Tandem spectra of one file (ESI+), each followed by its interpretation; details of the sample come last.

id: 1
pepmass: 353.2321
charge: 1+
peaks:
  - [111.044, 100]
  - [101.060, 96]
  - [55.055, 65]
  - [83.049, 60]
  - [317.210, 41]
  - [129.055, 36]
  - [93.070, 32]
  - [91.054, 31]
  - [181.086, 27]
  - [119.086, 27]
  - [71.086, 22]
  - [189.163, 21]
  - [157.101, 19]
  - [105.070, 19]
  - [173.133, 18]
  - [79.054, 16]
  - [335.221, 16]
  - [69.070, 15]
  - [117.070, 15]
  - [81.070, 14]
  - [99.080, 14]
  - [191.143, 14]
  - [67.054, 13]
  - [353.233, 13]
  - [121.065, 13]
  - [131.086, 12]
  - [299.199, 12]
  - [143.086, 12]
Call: Ion formula C20H33O5+; adduct and structure open. Observed at 315 s.
Assigned peaks: 55.055 C4H7+; 67.054 C5H7+; 69.070 C5H9+; 71.086 C5H11+; 79.054 C6H7+; 81.070 C6H9+; 83.049 C5H7O+; 91.054 C7H7+; 93.070 C7H9+; 99.080 C6H11O+; 101.060 C5H9O2+; 105.070 C8H9+; 111.044 C6H7O2+; 117.070 C9H9+; 119.086 C9H11+; 121.065 C8H9O+; 129.055 C6H9O3+; 131.086 C10H11+; 143.086 C11H11+; 157.101 C12H13+; 173.133 C13H17+; 181.086 C10H13O3+; 189.163 C14H21+; 191.143 C13H19O+; 299.199 C20H27O2+ (3 H2O lost); 317.210 C20H29O3+ (2 H2O lost); 335.221 C20H31O4+ (H2O lost); 353.233 C20H33O5+ precursor

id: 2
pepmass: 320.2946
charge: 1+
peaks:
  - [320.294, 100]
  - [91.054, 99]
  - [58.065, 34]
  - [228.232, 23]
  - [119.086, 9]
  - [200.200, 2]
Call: Likely formula C21H38NO ([M]+, ion C21H38NO+). Observed at 330 s.
Chance of each structure for C21H38NO [M]+: benzyl-(12-hydroxydodecyl)-dimethylazanium, C[N+](C)(CCCCCCCCCCCCO)Cc1ccccc1, p=0.48; benzyl-(2-hydroxydodecyl)-dimethylazanium, CCCCCCCCCCC(O)C[N+](C)(C)Cc1ccccc1, p=0.12; benzyl-(11-hydroxydodecyl)-dimethylazanium, CC(O)CCCCCCCCCC[N+](C)(C)Cc1ccccc1, p=0.10; not listed, p=0.30
Assigned peaks: 58.065 C3H8N+; 91.054 C7H7+; 119.086 C9H11+; 228.232 C14H30NO+ (C7H8 lost); 320.294 C21H38NO+ precursor

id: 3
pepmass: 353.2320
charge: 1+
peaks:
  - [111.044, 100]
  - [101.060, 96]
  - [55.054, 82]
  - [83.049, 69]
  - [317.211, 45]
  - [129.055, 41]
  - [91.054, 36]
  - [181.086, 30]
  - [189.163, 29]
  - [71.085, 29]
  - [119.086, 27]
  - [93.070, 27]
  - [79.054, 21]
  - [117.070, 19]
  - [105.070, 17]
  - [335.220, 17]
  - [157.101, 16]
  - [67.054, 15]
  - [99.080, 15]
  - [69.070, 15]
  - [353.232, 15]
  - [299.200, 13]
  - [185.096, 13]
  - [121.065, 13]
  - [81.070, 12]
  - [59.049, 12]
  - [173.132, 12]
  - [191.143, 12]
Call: Ion formula C20H33O5+; adduct and structure open. Observed at 312 s.
Assigned peaks: 55.054 C4H7+; 59.049 C3H7O+; 67.054 C5H7+; 69.070 C5H9+; 71.085 C5H11+; 79.054 C6H7+; 81.070 C6H9+; 83.049 C5H7O+; 91.054 C7H7+; 93.070 C7H9+; 99.080 C6H11O+; 101.060 C5H9O2+; 105.070 C8H9+; 111.044 C6H7O2+; 117.070 C9H9+; 119.086 C9H11+; 121.065 C8H9O+; 129.055 C6H9O3+; 157.101 C12H13+; 173.132 C13H17+; 181.086 C10H13O3+; 185.096 C13H13O+; 189.163 C14H21+; 191.143 C13H19O+; 299.200 C20H27O2+ (3 H2O lost); 317.211 C20H29O3+ (2 H2O lost); 335.220 C20H31O4+ (H2O lost); 353.232 C20H33O5+ precursor

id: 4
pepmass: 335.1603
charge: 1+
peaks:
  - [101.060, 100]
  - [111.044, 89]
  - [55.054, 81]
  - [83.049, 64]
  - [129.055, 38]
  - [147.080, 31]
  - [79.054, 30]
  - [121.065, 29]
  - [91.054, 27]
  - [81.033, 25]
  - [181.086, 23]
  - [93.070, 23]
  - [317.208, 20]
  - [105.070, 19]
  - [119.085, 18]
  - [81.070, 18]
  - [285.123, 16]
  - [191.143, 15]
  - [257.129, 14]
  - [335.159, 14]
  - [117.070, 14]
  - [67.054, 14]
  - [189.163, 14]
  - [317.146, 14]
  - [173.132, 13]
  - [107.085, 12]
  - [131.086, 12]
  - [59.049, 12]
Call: Ion formula C17H23N2O5+; adduct and structure open. Another ion of the same compound would help confirm this. Observed at 310 s.
Assigned peaks: 55.054 C4H7+; 59.049 C3H7O+; 67.054 C5H7+; 79.054 C6H7+; 81.033 C5H5O+; 81.070 C6H9+; 83.049 C5H7O+; 91.054 C7H7+; 93.070 C7H9+; 101.060 C5H9O2+; 105.070 C8H9+; 107.085 C8H11+; 111.044 C6H7O2+; 117.070 C9H9+; 119.085 C9H11+; 121.065 C8H9O+; 129.055 C6H9O3+; 131.086 C10H11+; 147.080 C10H11O+; 173.132 C13H17+; 181.086 C10H13O3+; 189.163 C14H21+; 191.143 C13H19O+; 257.129 C15H17N2O2+ (C2H6O3 lost); 285.123 C16H17N2O3+ (CH6O2 lost); 335.159 C17H23N2O5+ precursor

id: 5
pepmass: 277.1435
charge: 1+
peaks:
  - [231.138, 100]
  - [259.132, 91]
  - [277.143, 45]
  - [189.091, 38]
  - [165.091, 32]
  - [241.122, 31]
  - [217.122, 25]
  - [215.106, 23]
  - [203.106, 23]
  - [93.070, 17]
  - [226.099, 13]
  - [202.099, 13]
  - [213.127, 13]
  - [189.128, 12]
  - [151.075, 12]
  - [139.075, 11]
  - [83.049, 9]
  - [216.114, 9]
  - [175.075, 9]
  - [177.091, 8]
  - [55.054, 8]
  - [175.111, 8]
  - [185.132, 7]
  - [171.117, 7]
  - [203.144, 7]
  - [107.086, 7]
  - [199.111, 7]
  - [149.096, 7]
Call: Likely formula C16H20O4 ([M+H]+, ion C16H21O4+). Observed at 327 s.
Chance of each structure: CC1=C(C)C(=O)C(CCC2(C)CCC(=O)O2)=C(C)C1=O as [M+H]+, p=0.21; CC(=CCC1=C(C)C(=O)C(C)=C(C)C1=O)CCC(=O)O as [M+H]+, p=0.16; Tocopheronic acid, CC1=C(C)C(=O)C(CCC(C)(O)CCC(=O)O)=C(C)C1=O as [M+H-H2O]+, p=0.07; not listed, p=0.56
Assigned peaks: 55.054 C4H7+; 83.049 C5H7O+; 93.070 C7H9+; 107.086 C8H11+; 139.075 C8H11O2+; 149.096 C10H13O+; 151.075 C9H11O2+; 165.091 C10H13O2+; 171.117 C13H15+; 175.075 C11H11O2+; 175.111 C12H15O+; 177.091 C11H13O2+; 185.132 C14H17+ (C2H4O4 lost); 189.091 C12H13O2+ (C4H8O2 lost); 189.128 C13H17O+ (C3H4O3 lost); 199.111 C14H15O+ (C2H6O3 lost); 202.099 C13H14O2+•; 203.106 C13H15O2+ (C3H6O2 lost); 213.127 C15H17O+ (CH2O2 + H2O lost); 215.106 C14H15O2+ (C2H6O2 lost); 217.122 C14H17O2+ (C2H4O2 lost); 226.099 C15H14O2+•; 231.138 C15H19O2+ (CH2O2 lost); 241.122 C16H17O2+ (2 H2O lost); 259.132 C16H19O3+ (H2O lost); 277.143 C16H21O4+ precursor

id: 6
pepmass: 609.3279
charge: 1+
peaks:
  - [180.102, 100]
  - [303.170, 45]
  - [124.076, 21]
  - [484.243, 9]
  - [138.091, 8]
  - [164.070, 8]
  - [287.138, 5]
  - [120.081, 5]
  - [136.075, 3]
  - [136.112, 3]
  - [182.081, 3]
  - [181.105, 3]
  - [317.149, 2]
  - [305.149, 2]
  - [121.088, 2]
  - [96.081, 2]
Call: Likely formula C33H44N4O7 ([M+H]+, ion C33H45N4O7+). Observed at 325 s.
Chance of each structure for C33H44N4O7 [M+H]+: CCC1=C(C)C(Cc2[nH]c(Cc3[nH]c(CC4NC(=O)C(C)=C4CCO)c(C)c3CCC(=O)O)c(CCC(=O)O)c2C)NC1=O, p=0.30; CC=C1C(=O)NC(Cc2[nH]c(Cc3[nH]c(=CC4NC(=O)C(C)C4CC)c(=CO)c3CCC(=O)O)c(CCC(=O)O)c2C)C1C, p=0.05; not listed, p=0.65
Assigned peaks: 120.081 C8H10N+; 124.076 C7H10NO+; 138.091 C8H12NO+; 164.070 C9H10NO2+; 180.102 C10H14NO2+; 287.138 C16H19N2O3+; 303.170 C17H23N2O3+; 484.243 C26H34N3O6+

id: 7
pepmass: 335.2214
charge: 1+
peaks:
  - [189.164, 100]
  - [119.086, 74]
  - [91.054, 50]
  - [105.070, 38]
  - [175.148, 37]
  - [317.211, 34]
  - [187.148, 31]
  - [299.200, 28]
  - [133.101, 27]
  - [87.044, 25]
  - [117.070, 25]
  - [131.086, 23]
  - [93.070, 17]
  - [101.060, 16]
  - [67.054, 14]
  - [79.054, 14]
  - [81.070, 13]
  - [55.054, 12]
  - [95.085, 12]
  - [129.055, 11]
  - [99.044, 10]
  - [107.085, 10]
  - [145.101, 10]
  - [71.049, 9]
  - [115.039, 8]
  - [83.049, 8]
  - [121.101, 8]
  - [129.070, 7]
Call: Ion formula C20H31O4+; adduct and structure open. Observed at 320 s.
Assigned peaks: 55.054 C4H7+; 67.054 C5H7+; 71.049 C4H7O+; 79.054 C6H7+; 81.070 C6H9+; 83.049 C5H7O+; 87.044 C4H7O2+; 91.054 C7H7+; 93.070 C7H9+; 95.085 C7H11+; 99.044 C5H7O2+; 101.060 C5H9O2+; 105.070 C8H9+; 107.085 C8H11+; 115.039 C5H7O3+; 117.070 C9H9+; 119.086 C9H11+; 121.101 C9H13+; 129.055 C6H9O3+; 129.070 C10H9+; 131.086 C10H11+; 133.101 C10H13+; 145.101 C11H13+; 175.148 C13H19+; 187.148 C14H19+; 189.164 C14H21+; 299.200 C20H27O2+ (2 H2O lost); 317.211 C20H29O3+ (H2O lost)

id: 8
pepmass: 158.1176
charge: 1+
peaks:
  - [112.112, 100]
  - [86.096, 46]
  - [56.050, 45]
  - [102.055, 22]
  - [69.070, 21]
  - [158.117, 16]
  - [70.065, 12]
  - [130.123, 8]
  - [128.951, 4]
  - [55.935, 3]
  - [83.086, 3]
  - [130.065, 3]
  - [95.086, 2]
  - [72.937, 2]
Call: Likely formula C8H15NO2 ([M+H]+, ion C8H16NO2+). Observed at 323 s.
Chance of each structure for C8H15NO2 [M+H]+: 2-(ethenylamino)-4-methylpentanoic acid, C=CNC(CC(C)C)C(=O)O, p=0.13; 2-methyl-4-(2-methylpropyl)-1,3-oxazolidin-5-one, CC(C)CC1NC(C)OC1=O, p=0.04; not listed, p=0.83
Assigned peaks: 56.050 C3H6N+; 69.070 C5H9+ (C3H7NO2 lost); 70.065 C4H8N+ (C4H8O2 lost); 86.096 C5H12N+ (C3H4O2 lost); 102.055 C4H8NO2+ (C4H8 lost); 112.112 C7H14N+ (CH2O2 lost); 130.123 C7H16NO+ (CO lost); 158.117 C8H16NO2+ precursor

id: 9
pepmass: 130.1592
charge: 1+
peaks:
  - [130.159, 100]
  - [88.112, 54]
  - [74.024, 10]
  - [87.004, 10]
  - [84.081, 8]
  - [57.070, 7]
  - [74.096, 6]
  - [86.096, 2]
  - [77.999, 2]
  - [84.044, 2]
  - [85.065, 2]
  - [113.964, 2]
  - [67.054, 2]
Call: Ion formula C8H20N+; adduct and structure open. Likely class: Organonitrogen compounds. Observed at 324 s.
Assigned peaks: 57.070 C4H9+ (C4H11N lost); 74.096 C4H12N+ (C4H8 lost); 86.096 C5H12N+ (C3H8 lost); 88.112 C5H14N+ (C3H6 lost); 130.159 C8H20N+ precursor

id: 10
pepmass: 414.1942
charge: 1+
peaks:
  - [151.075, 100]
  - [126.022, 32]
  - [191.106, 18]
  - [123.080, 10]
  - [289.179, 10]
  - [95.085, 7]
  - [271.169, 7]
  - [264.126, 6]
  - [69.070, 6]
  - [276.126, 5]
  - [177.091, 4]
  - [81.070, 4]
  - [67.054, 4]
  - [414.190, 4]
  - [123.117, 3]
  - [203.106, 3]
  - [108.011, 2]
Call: Likely formula C20H31NO6S ([M+H]+, ion C20H32NO6S+). Likely class: Benzopyrans. Observed at 319 s.
Chance of each structure for C20H31NO6S [M+H]+: Cc1c(O)cc2c(c1C)OC(C)(CCCC(C)C(=O)NCCS(=O)(=O)O)CC2 (in silico), p=0.21; not listed, p=0.79
Assigned peaks: 69.070 C5H9+; 95.085 C7H11+; 123.080 C8H11O+; 126.022 C2H8NO3S+; 151.075 C9H11O2+; 177.091 C11H13O2+; 191.106 C12H15O2+; 264.126 C11H22NO4S+; 271.169 C18H23O2+; 276.126 C12H22NO4S+; 289.179 C18H25O3+; 414.190 C20H32NO6S+ precursor

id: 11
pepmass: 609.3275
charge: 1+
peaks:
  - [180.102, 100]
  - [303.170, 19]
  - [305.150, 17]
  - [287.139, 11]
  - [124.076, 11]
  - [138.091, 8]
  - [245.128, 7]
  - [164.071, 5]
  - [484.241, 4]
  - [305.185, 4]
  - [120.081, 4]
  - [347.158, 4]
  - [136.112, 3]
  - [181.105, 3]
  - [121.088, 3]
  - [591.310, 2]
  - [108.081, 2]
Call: Likely formula C33H44N4O7 ([M+H]+, ion C33H45N4O7+). Likely class: Tetrapyrroles and derivatives. Observed at 330 s.
Assigned peaks: 124.076 C7H10NO+; 138.091 C8H12NO+; 164.071 C9H10NO2+; 180.102 C10H14NO2+; 245.128 C14H17N2O2+; 287.139 C16H19N2O3+; 303.170 C17H23N2O3+; 305.150 C16H21N2O4+; 305.185 C17H25N2O3+

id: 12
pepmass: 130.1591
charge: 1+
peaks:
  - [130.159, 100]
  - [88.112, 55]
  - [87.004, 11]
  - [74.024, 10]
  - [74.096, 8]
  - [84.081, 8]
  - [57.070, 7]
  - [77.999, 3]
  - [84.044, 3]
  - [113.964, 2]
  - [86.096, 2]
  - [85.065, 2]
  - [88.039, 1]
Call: Ion formula C8H20N+; adduct and structure open. Likely class: Organonitrogen compounds. Observed at 313 s.
Assigned peaks: 57.070 C4H9+ (C4H11N lost); 74.096 C4H12N+ (C4H8 lost); 88.112 C5H14N+ (C3H6 lost); 130.159 C8H20N+ precursor

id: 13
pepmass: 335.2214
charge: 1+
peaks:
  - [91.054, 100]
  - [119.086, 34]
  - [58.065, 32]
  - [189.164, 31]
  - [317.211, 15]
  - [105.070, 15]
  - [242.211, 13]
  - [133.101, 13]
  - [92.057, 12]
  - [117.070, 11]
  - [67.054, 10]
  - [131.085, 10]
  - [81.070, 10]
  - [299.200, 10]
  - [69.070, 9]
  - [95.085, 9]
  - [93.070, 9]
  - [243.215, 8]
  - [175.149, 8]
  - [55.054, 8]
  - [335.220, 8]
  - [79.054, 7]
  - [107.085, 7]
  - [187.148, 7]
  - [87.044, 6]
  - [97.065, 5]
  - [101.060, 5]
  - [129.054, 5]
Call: Ion formula C20H31O4+; adduct and structure open. Observed at 324 s.
Chance of each structure for C20H32O5 [M+H-H2O]+: PGI2, CCCCCC(O)C=CC1C(O)CC2OC(=CCCCC(=O)O)CC21, p=0.28; CCCCCC(O)C=CC1C(O)CC2OC(=CCCC(=O)O)CCC21, p=0.06; not listed, p=0.66
Assigned peaks: 55.054 C4H7+; 67.054 C5H7+; 69.070 C5H9+; 79.054 C6H7+; 81.070 C6H9+; 87.044 C4H7O2+; 91.054 C7H7+; 93.070 C7H9+; 95.085 C7H11+; 97.065 C6H9O+; 101.060 C5H9O2+; 105.070 C8H9+; 107.085 C8H11+; 117.070 C9H9+; 119.086 C9H11+; 129.054 C6H9O3+; 131.085 C10H11+; 133.101 C10H13+; 175.149 C13H19+; 187.148 C14H19+; 189.164 C14H21+; 299.200 C20H27O2+ (2 H2O lost); 317.211 C20H29O3+ (H2O lost); 335.220 C20H31O4+ precursor

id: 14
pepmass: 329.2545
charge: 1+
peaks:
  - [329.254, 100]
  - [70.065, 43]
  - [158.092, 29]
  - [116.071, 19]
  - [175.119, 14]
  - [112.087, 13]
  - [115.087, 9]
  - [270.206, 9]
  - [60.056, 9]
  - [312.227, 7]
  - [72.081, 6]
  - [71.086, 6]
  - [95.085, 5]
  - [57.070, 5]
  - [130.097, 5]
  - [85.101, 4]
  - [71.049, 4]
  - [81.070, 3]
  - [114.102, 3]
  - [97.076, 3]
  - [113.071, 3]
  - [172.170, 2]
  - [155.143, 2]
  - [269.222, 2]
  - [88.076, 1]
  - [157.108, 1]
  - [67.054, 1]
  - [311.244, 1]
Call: C16H32N4O3, seen as [M+H]+. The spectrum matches C10:0 N-Acyl Arginine, CCCCCCCCCC(=O)NC(CCCN=C(N)N)C(=O)O (MSI level 2). Observed at 322 s.
Assigned peaks: 57.070 C4H9+; 67.054 C5H7+; 70.065 C4H8N+; 71.049 C4H7O+; 71.086 C5H11+; 72.081 C4H10N+; 81.070 C6H9+; 85.101 C6H13+; 88.076 C4H10NO+; 95.085 C7H11+; 97.076 C5H9N2+; 112.087 C5H10N3+; 113.071 C5H9N2O+; 114.102 C5H12N3+; 115.087 C5H11N2O+; 116.071 C5H10NO2+; 130.097 C5H12N3O+; 155.143 C10H19O+; 157.108 C6H13N4O+; 158.092 C6H12N3O2+; 172.170 C10H22NO+; 175.119 C6H15N4O2+; 269.222 C15H29N2O2+ (CH4N2O lost); 270.206 C15H28NO3+ (CH5N3 lost); 312.227 C16H30N3O3+ (NH3 lost); 329.254 C16H33N4O3+ precursor

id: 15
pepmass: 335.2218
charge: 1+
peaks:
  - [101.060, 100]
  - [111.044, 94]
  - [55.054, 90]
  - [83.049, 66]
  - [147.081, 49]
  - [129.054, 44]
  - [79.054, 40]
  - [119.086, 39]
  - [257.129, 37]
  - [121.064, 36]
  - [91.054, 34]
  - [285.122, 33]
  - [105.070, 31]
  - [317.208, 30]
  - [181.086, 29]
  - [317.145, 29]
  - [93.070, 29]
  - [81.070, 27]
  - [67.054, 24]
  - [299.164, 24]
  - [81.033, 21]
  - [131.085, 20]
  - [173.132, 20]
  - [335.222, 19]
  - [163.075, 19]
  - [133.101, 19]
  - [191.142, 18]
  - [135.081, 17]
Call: Ion formula C20H31O4+; adduct and structure open. Observed at 313 s.
Assigned peaks: 55.054 C4H7+; 67.054 C5H7+; 79.054 C6H7+; 81.033 C5H5O+; 81.070 C6H9+; 83.049 C5H7O+; 91.054 C7H7+; 93.070 C7H9+; 101.060 C5H9O2+; 105.070 C8H9+; 111.044 C6H7O2+; 119.086 C9H11+; 121.064 C8H9O+; 129.054 C6H9O3+; 131.085 C10H11+; 133.101 C10H13+; 135.081 C9H11O+; 147.081 C10H11O+; 163.075 C10H11O2+; 173.132 C13H17+; 181.086 C10H13O3+; 191.142 C13H19O+; 335.222 C20H31O4+ precursor

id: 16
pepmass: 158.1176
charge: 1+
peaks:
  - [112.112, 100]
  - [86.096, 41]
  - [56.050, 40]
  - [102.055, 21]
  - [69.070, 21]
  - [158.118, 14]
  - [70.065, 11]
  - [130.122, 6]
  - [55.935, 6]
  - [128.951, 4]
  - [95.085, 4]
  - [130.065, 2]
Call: Likely formula C8H15NO2 ([M+H]+, ion C8H16NO2+). Observed at 327 s.
Chance of each structure for C8H15NO2 [M+H]+: 2-(ethenylamino)-4-methylpentanoic acid, C=CNC(CC(C)C)C(=O)O, p=0.13; 2-methyl-4-(2-methylpropyl)-1,3-oxazolidin-5-one, CC(C)CC1NC(C)OC1=O, p=0.04; not listed, p=0.83
Assigned peaks: 56.050 C3H6N+; 69.070 C5H9+ (C3H7NO2 lost); 70.065 C4H8N+ (C4H8O2 lost); 86.096 C5H12N+ (C3H4O2 lost); 102.055 C4H8NO2+ (C4H8 lost); 112.112 C7H14N+ (CH2O2 lost); 130.122 C7H16NO+ (CO lost); 158.118 C8H16NO2+ precursor

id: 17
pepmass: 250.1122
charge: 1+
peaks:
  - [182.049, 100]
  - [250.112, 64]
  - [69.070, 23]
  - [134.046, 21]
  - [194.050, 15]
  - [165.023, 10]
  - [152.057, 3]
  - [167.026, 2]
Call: Likely formula C11H15N5S ([M+H]+, ion C11H16N5S+). Likely class: Imidazopyrimidines. Observed at 330 s.
Chance of each structure for C11H15N5S [M+H]+: N-(3-methylbut-2-enyl)-2-methylsulfanyl-7H-purin-6-amine, CSc1nc(NCC=C(C)C)c2[nH]cnc2n1, p=0.34; not listed, p=0.66
Assigned peaks: 69.070 C5H9+; 134.046 C5H4N5+; 165.023 C6H5N4S+ (C5H11N lost); 182.049 C6H8N5S+ (C5H8 lost); 194.050 C7H8N5S+ (C4H8 lost); 250.112 C11H16N5S+ precursor

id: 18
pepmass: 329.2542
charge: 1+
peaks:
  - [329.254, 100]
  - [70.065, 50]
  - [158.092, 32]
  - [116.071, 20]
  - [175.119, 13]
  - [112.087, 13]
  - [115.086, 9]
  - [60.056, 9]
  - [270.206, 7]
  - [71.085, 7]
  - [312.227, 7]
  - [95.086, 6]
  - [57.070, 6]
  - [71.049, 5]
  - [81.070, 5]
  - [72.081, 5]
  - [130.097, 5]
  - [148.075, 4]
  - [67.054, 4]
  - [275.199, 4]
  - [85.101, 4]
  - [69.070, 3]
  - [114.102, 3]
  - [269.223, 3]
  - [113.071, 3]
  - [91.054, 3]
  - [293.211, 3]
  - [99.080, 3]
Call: [M+H]+, C16H32N4O3, CCCCCCCCCC(=O)NC(CCCN=C(N)N)C(=O)O, C10:0 N-Acyl Arginine [level 2]. Observed at 326 s.
Assigned peaks: 57.070 C4H9+; 67.054 C5H7+; 69.070 C5H9+; 70.065 C4H8N+; 71.049 C4H7O+; 71.085 C5H11+; 72.081 C4H10N+; 81.070 C6H9+; 85.101 C6H13+; 95.086 C7H11+; 112.087 C5H10N3+; 113.071 C5H9N2O+; 114.102 C5H12N3+; 115.086 C5H11N2O+; 116.071 C5H10NO2+; 130.097 C5H12N3O+; 158.092 C6H12N3O2+; 175.119 C6H15N4O2+; 269.223 C15H29N2O2+ (CH4N2O lost); 270.206 C15H28NO3+ (CH5N3 lost); 312.227 C16H30N3O3+ (NH3 lost); 329.254 C16H33N4O3+ precursor

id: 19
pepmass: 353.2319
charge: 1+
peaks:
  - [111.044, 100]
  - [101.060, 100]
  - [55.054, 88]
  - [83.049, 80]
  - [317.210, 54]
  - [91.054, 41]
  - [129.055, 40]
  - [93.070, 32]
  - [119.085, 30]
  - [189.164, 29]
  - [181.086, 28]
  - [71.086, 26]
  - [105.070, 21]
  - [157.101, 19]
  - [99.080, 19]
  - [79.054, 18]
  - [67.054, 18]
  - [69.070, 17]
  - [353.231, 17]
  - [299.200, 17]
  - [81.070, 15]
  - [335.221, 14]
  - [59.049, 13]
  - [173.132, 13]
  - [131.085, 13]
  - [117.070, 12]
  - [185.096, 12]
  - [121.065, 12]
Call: Ion formula C20H33O5+; adduct and structure open. Observed at 318 s.
Assigned peaks: 55.054 C4H7+; 59.049 C3H7O+; 67.054 C5H7+; 69.070 C5H9+; 71.086 C5H11+; 79.054 C6H7+; 81.070 C6H9+; 83.049 C5H7O+; 91.054 C7H7+; 93.070 C7H9+; 99.080 C6H11O+; 101.060 C5H9O2+; 105.070 C8H9+; 111.044 C6H7O2+; 117.070 C9H9+; 119.085 C9H11+; 121.065 C8H9O+; 129.055 C6H9O3+; 131.085 C10H11+; 157.101 C12H13+; 173.132 C13H17+; 181.086 C10H13O3+; 185.096 C13H13O+; 189.164 C14H21+; 299.200 C20H27O2+ (3 H2O lost); 317.210 C20H29O3+ (2 H2O lost); 335.221 C20H31O4+ (H2O lost); 353.231 C20H33O5+ precursor

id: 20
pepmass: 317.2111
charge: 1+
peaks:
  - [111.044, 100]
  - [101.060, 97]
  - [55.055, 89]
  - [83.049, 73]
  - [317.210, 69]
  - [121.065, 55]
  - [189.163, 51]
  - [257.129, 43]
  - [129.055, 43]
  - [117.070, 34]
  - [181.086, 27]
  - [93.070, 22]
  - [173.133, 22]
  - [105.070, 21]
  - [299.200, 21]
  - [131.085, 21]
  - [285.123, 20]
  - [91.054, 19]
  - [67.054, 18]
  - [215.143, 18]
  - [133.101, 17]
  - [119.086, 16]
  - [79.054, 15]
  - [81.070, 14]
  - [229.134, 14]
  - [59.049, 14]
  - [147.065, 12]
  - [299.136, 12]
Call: Ion formula C20H29O3+; adduct and structure open. Observed at 309 s.
Assigned peaks: 55.055 C4H7+; 59.049 C3H7O+; 67.054 C5H7+; 79.054 C6H7+; 81.070 C6H9+; 83.049 C5H7O+; 91.054 C7H7+; 93.070 C7H9+; 101.060 C5H9O2+; 105.070 C8H9+; 111.044 C6H7O2+; 117.070 C9H9+; 119.086 C9H11+; 121.065 C8H9O+; 129.055 C6H9O3+; 131.085 C10H11+; 133.101 C10H13+; 173.133 C13H17+; 181.086 C10H13O3+; 189.163 C14H21+; 215.143 C15H19O+; 299.200 C20H27O2+ (H2O lost); 317.210 C20H29O3+ precursor

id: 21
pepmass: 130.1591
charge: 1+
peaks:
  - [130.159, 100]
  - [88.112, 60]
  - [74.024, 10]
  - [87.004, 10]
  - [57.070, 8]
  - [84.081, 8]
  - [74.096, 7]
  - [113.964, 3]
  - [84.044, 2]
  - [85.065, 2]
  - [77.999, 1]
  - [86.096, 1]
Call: Ion formula C8H20N+; adduct and structure open. Likely class: Organonitrogen compounds. Observed at 317 s.
Assigned peaks: 57.070 C4H9+ (C4H11N lost); 74.096 C4H12N+ (C4H8 lost); 88.112 C5H14N+ (C3H6 lost); 130.159 C8H20N+ precursor

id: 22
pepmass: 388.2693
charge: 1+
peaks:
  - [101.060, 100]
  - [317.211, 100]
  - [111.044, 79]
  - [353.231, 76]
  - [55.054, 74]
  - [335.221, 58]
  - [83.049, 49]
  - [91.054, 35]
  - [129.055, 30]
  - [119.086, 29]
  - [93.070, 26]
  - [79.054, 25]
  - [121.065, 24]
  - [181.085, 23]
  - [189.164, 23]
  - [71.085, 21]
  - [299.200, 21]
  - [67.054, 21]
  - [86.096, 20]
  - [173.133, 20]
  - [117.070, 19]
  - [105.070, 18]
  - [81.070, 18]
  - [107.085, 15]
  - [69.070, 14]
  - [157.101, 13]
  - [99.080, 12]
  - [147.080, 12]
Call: Ion formula C20H38NO6+; adduct and structure open. Likely class: Fatty Acyls. Observed at 312 s.
Assigned peaks: 55.054 C4H7+; 67.054 C5H7+; 69.070 C5H9+; 71.085 C5H11+; 79.054 C6H7+; 81.070 C6H9+; 83.049 C5H7O+; 91.054 C7H7+; 93.070 C7H9+; 99.080 C6H11O+; 101.060 C5H9O2+; 105.070 C8H9+; 107.085 C8H11+; 111.044 C6H7O2+; 117.070 C9H9+; 119.086 C9H11+; 121.065 C8H9O+; 129.055 C6H9O3+; 147.080 C10H11O+; 157.101 C12H13+; 173.133 C13H17+; 181.085 C10H13O3+; 189.164 C14H21+; 299.200 C20H27O2+ (H11NO4 lost); 317.211 C20H29O3+ (H9NO3 lost); 335.221 C20H31O4+ (2 H2O + NH3 lost); 353.231 C20H33O5+ (H2O + NH3 lost)

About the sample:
Source: Mus musculus
Acquired on: Q Exactive
Study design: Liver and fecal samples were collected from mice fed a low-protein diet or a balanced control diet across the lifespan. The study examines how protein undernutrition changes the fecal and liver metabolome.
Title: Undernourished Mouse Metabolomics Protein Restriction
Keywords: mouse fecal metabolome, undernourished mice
